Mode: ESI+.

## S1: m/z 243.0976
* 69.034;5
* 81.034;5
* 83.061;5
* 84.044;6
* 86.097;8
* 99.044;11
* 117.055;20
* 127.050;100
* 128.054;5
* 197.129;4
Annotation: Putatively Thymidine (C10H14N2O5, [M+H]+): Cc1cn(C2CC(O)C(CO)O2)c(=O)[nH]c1=O. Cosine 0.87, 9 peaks. Eluted at 31 s.
Annotated peaks: 127.050: C5H7N2O2+; 117.055: C5H9O3+; 99.044: C5H7O2+; 84.044: C4H6NO+; 81.034: C5H5O+; 69.034: C4H5O+

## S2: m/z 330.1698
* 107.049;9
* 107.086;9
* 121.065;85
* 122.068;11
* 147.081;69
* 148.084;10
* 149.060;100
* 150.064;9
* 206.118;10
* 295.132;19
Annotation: Ion C19H24NO4+, likely [M+NH4]+ of C19H20O4; structure open. Eluted at 239 s.
Annotated peaks: 295.132: C19H19O3+ (loss of H2O + NH3); 206.118: C12H16NO2+; 149.060: C9H9O2+; 147.081: C10H11O+; 121.065: C8H9O+; 107.086: C8H11+; 107.049: C7H7O+
Ranked candidates for C19H20O4 [M+NH4]+: 0.21 O=C(CCc1cccc(O)c1)CC(=O)CCc1cccc(O)c1 (in silico); 0.79 something else

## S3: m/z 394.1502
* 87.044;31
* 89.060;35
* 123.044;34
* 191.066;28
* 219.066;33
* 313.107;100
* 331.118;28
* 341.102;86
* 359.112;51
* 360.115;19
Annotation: Ion C19H24NO8+, likely [M+NH4]+ of C19H20O8; structure open. Eluted at 179 s.
Annotated peaks: 359.112: C19H19O7+ (loss of H2O + NH3); 341.102: C19H17O6+ (loss of 2 H2O + NH3); 331.118: C18H19O6+ (loss of CH5NO2); 313.107: C18H17O5+ (loss of CH7NO3); 219.066: C12H11O4+; 123.044: C7H7O2+; 89.060: C4H9O2+; 87.044: C4H7O2+

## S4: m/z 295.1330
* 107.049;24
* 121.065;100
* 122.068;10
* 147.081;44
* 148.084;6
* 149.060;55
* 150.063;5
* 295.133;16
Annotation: Ion formula C19H19O3+; adduct and structure open. Eluted at 249 s.
Annotated peaks: 295.133: C19H19O3+ (precursor); 149.060: C9H9O2+; 147.081: C10H11O+; 121.065: C8H9O+; 107.049: C7H7O+

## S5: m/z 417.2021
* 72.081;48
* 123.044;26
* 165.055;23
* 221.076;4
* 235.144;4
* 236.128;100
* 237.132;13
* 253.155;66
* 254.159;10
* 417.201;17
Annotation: Ion C22H29N2O6+, likely [M+H]+ of C22H28N2O6; structure open. Likely class: Phenols. Eluted at 159 s.
Annotated peaks: 417.201: C22H29N2O6+ (precursor); 253.155: C13H21N2O3+; 236.128: C13H18NO3+; 235.144: C13H19N2O2+; 221.076: C7H13N2O6+; 165.055: C9H9O3+; 123.044: C7H7O2+; 72.081: C4H10N+
Ranked candidates for C22H28N2O6 [M+H]+: 0.20 O=C(CCc1ccc(O)c(O)c1)NCCCCNC(=O)CCc1ccc(O)c(O)c1 (in silico); 0.04 O=C(CCc1ccc(O)cc1O)NCCCCNC(=O)CCc1ccc(O)cc1O; 0.76 something else

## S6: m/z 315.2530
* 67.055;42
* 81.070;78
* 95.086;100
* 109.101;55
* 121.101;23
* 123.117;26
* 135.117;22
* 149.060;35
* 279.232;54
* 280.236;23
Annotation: Ion C18H35O4+, likely [M+H]+ of C18H34O4; structure open. Likely class: Fatty Acyls. Eluted at 278 s.
Annotated peaks: 279.232: C18H31O2+ (loss of 2 H2O); 135.117: C10H15+; 123.117: C9H15+; 121.101: C9H13+; 109.101: C8H13+; 95.086: C7H11+; 81.070: C6H9+; 67.055: C5H7+

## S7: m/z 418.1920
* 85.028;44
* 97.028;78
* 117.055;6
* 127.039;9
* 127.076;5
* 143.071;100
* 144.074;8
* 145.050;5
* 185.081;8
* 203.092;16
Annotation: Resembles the [M+NH4]+ spectrum of Palatinose (OCC1OC(OCC2OC(O)(CO)C(O)C2O)C(O)C(O)C1O, m/z 360.1500); the precursor differs by +C3H6O. Likely C15H28O12, observed as [M+NH4]+. The scaffold is a hypothesis. Eluted at 18 s.
Annotated peaks: 203.092: C9H15O5+; 185.081: C9H13O4+; 145.050: C6H9O4+; 143.071: C7H11O3+; 127.076: C7H11O2+; 127.039: C6H7O3+; 97.028: C5H5O2+; 85.028: C4H5O2+

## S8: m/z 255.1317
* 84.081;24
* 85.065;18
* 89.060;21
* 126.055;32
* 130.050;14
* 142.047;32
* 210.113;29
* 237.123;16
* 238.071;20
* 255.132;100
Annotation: Ion C10H20N2NaO4+, likely [M+Na]+ of C10H20N2O4; structure open. Eluted at 33 s.
Annotated peaks: 255.132: C10H20N2NaO4+ (precursor); 142.047: C4H9NNaO3+; 130.050: C5H8NO3+; 126.055: C6H8NO2+; 89.060: C4H9O2+; 85.065: C5H9O+; 84.081: C5H10N+

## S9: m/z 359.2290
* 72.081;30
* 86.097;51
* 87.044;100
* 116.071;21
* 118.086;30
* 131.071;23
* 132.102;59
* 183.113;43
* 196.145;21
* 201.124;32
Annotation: Ion C16H31N4O5+, likely [M+H]+ of C16H30N4O5; structure open. Eluted at 126 s.
Annotated peaks: 201.124: C9H17N2O3+; 196.145: C10H18N3O+; 183.113: C9H15N2O2+; 132.102: C6H14NO2+; 131.071: C6H11O3+; 118.086: C5H12NO2+; 116.071: C5H10NO2+; 87.044: C4H7O2+; 86.097: C5H12N+; 72.081: C4H10N+

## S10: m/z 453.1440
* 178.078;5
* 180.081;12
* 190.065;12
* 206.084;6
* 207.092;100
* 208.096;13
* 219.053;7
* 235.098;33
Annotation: Ion formula C22H22ClN6O3+; adduct and structure open. Eluted at 209 s.
Annotated peaks: 235.098: C14H11N4+; 219.053: C8H12ClN2O3+; 207.092: C14H11N2+; 190.065: C14H8N+; 180.081: C13H10N+

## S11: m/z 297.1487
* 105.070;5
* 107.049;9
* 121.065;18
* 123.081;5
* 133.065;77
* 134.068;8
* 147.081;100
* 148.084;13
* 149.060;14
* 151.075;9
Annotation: Ion formula C19H21O3+; adduct and structure open. Eluted at 223 s.
Annotated peaks: 151.075: C9H11O2+; 149.060: C9H9O2+; 147.081: C10H11O+; 133.065: C9H9O+; 123.081: C8H11O+; 121.065: C8H9O+; 107.049: C7H7O+; 105.070: C8H9+

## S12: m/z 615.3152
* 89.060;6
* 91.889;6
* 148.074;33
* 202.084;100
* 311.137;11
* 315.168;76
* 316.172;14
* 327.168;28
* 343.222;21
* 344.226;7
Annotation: Ion C33H44N4NaO6+, likely [M+Na]+ of C33H44N4O6; structure open. Likely class: Tetrapyrroles and derivatives. Eluted at 339 s.
Annotated peaks: 343.222: C17H31N2O5+; 327.168: C17H24N2NaO3+; 315.168: C16H24N2NaO3+; 311.137: C16H20N2NaO3+; 202.084: C10H13NNaO2+; 148.074: C7H11NNaO+
Ranked candidates for C33H44N4O6 [M+Na]+: 0.14 C=CC1=C(C)C(Cc2[nH]c(CC3=C(CCC(=O)O)C(C)C(=CC4NC(=O)C(C)C4CC)N3)c(CCC(=O)O)c2C)NC1=O; 0.86 something else

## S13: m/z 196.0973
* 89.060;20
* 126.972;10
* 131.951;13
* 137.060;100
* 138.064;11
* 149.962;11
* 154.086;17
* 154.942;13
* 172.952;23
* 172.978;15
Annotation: C10H13NO3, seen as [M+H]+; assigned to N-Acetyldopamine, CC(=O)NCCc1ccc(O)c(O)c1. Likely class: Phenols. Eluted at 66 s.
Annotated peaks: 154.086: C8H12NO2+ (loss of C2H2O); 137.060: C8H9O2+ (loss of C2H5NO); 89.060: C4H9O2+
Ranked candidates for C10H13NO3 [M+H]+: 0.93 N-Acetyldopamine, CC(=O)NCCc1ccc(O)c(O)c1; 0.07 something else

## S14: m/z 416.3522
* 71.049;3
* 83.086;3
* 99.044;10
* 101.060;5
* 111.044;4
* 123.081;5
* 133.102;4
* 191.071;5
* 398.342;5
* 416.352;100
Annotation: Ion formula C27H46NO2+; adduct and structure open. Eluted at 218 s.
Annotated peaks: 416.352: C27H46NO2+ (precursor); 398.342: C27H44NO+ (loss of H2O); 133.102: C10H13+; 123.081: C8H11O+; 111.044: C6H7O2+; 101.060: C5H9O2+; 99.044: C5H7O2+; 83.086: C6H11+; 71.049: C4H7O+
Ranked candidates for C27H45NO2 [M+H]+: 0.13 Hupehenine, CC1CCC2C(C)C3CCC4C(CC5C4CC(O)C4CC(O)CCC45C)C3CN2C1; 0.08 CC(C)CCCC(C)C1CCC2C3CCC4CC(=NO)C5OC5C4(C)C3CCC12C; 0.04 CC(C)CCCC(C)C1CCC2C3CC(=NO)C4=CC(O)CCC4(C)C3CCC12C; 0.75 something else

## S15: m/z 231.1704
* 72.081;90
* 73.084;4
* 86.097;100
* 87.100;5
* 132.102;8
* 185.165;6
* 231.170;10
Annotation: C11H22N2O3, seen as [M+H]+. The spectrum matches ValylIsoleucine, CCC(C)C(NC(=O)C(N)C(C)C)C(=O)O (MSI level 2). The isomer Leucylvaline (CC(C)CC(N)C(=O)NC(C(=O)O)C(C)C) fits about as well. Compound class: Carboxylic acids and derivatives. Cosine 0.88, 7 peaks. Eluted at 50 s.
Annotated peaks: 231.170: C11H23N2O3+ (precursor); 185.165: C10H21N2O+ (loss of CH2O2); 132.102: C6H14NO2+ (loss of C5H9NO); 86.097: C5H12N+; 72.081: C4H10N+

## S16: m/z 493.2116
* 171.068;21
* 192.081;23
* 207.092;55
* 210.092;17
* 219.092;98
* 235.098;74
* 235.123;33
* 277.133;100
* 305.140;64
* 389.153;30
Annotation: Ion C26H30ClN6O2+, likely [M+H]+ of C26H29ClN6O2; structure open. Eluted at 277 s.
Annotated peaks: 389.153: C23H22ClN4+; 305.140: C18H17N4O+; 277.133: C18H17N2O+; 235.123: C16H15N2+; 235.098: C14H11N4+; 219.092: C15H11N2+; 210.092: C14H12NO+; 207.092: C14H11N2+; 192.081: C14H10N+; 171.068: C8H12ClN2+

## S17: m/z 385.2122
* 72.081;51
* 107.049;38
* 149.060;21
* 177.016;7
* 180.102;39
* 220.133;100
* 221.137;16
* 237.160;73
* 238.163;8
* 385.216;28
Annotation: Ion formula C22H29N2O4+; adduct and structure open. Eluted at 182 s.
Annotated peaks: 385.216: C22H29N2O4+ (precursor); 237.160: C13H21N2O2+; 220.133: C13H18NO2+; 180.102: C10H14NO2+; 149.060: C9H9O2+; 107.049: C7H7O+; 72.081: C4H10N+

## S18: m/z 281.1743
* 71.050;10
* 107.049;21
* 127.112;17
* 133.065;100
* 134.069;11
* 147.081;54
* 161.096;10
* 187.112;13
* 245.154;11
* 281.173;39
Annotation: Ion formula C16H25O4+; adduct and structure open. Eluted at 215 s.
Annotated peaks: 281.173: C16H25O4+ (precursor); 245.154: C16H21O2+ (loss of 2 H2O); 187.112: C13H15O+ (loss of C3H10O3); 161.096: C11H13O+; 147.081: C10H11O+; 133.065: C9H9O+; 127.112: C8H15O+; 107.049: C7H7O+; 71.050: C4H7O+

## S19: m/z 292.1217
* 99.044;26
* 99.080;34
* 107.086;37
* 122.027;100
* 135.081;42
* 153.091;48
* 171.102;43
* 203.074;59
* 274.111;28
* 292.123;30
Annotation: Ion C12H22NO5S+, likely [M+H]+ of C12H21NO5S; structure open. Likely class: Carboxylic acids and derivatives. Eluted at 167 s.
Annotated peaks: 292.123: C12H22NO5S+ (precursor); 274.111: C12H20NO4S+ (loss of H2O); 203.074: C9H15O3S+ (loss of C3H7NO2); 171.102: C9H15O3+; 153.091: C9H13O2+; 135.081: C9H11O+; 122.027: C3H8NO2S+; 107.086: C8H11+; 99.080: C6H11O+; 99.044: C5H7O2+

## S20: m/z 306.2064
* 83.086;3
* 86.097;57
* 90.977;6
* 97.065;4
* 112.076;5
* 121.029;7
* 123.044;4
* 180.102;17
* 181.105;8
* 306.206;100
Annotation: Ion C18H28NO3+, likely [M+H]+ of C18H27NO3; structure open. Eluted at 252 s.
Annotated peaks: 306.206: C18H28NO3+ (precursor); 180.102: C10H14NO2+; 123.044: C7H7O2+; 121.029: C7H5O2+; 112.076: C6H10NO+; 97.065: C6H9O+; 86.097: C5H12N+; 83.086: C6H11+
Ranked candidates for C18H27NO3 [M+H]+: 0.23 O=C(CCCCCCc1ccc(O)c(O)c1)N1CCCCC1 (in silico); 0.77 something else

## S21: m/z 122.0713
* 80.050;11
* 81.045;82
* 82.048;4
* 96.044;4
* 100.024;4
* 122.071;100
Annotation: Ion formula C6H8N3+; adduct and structure open. Eluted at 17 s.
Annotated peaks: 122.071: C6H8N3+ (precursor); 81.045: C4H5N2+ (loss of C2H3N); 80.050: C5H6N+ (loss of CH2N2)

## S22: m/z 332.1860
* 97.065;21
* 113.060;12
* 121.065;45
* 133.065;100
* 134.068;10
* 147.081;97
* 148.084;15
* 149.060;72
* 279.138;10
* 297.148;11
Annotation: Ion C19H26NO4+, likely [M+NH4]+ of C19H22O4; structure open. Likely class: Diarylheptanoids. Eluted at 225 s.
Annotated peaks: 297.148: C19H21O3+ (loss of H2O + NH3); 279.138: C19H19O2+ (loss of 2 H2O + NH3); 149.060: C9H9O2+; 147.081: C10H11O+; 133.065: C9H9O+; 121.065: C8H9O+; 113.060: C6H9O2+; 97.065: C6H9O+

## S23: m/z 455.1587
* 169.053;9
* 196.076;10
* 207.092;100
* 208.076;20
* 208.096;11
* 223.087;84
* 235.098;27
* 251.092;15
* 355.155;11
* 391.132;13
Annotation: Ion C22H24ClN6O3+, likely [M+H]+ of C22H23ClN6O3; structure open. Eluted at 193 s.
Annotated peaks: 355.155: C22H19N4O+; 251.092: C14H11N4O+; 235.098: C14H11N4+; 223.087: C14H11N2O+; 208.076: C14H10NO+; 207.092: C14H11N2+; 196.076: C13H10NO+; 169.053: C8H10ClN2+

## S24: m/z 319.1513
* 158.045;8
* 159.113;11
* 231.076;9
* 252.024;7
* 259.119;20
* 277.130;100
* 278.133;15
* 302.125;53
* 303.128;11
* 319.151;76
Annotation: Ion formula probably C14H19N6O3+. Eluted at 121 s.
Annotated peaks: 319.151: C14H19N6O3+ (precursor); 302.125: C14H16N5O3+ (loss of NH3); 277.130: C13H17N4O3+ (loss of CH2N2); 259.119: C13H15N4O2+ (loss of CH4N2O); 231.076: C12H11N2O3+ (loss of C2H8N4); 159.113: C7H15N2O2+

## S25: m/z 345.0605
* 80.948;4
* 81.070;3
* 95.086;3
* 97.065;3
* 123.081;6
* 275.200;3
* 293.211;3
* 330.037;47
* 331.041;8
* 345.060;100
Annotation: Ion C17H13O8+, likely [M+H]+ of C17H12O8; structure open. Eluted at 242 s.
Annotated peaks: 345.060: C17H13O8+ (precursor); 330.037: C16H10O8+•

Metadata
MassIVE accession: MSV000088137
